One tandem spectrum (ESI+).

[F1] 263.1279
strong (>30%): 203.106 [C13H15O2+ loss of C2H4O2] 263.128 [precursor]
medium (5-30%): 175.112 [C12H15O+ loss of C3H4O3] 161.096 [C11H13O+ loss of C4H6O3] 231.101 [C14H15O3+ loss of CH4O] 189.091 [C12H13O2+ loss of C3H6O2] 149.096 119.086 [C9H11+ loss of C6H8O4] 133.101 137.096 [C9H13O+ loss of C6H6O3] 147.080 [C10H11O+ loss of C5H8O3] 245.153 83.050 [C5H7O+ loss of C10H12O3] 203.142
Annotation?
Composition C15H19O4+; not identified further. RT = 495 s

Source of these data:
Source given for the study: Bacillariophyta
Instrument: Q Exactive
Preparation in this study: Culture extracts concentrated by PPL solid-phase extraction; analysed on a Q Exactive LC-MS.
Sample: extract: PPL solid-phase extraction
Dataset: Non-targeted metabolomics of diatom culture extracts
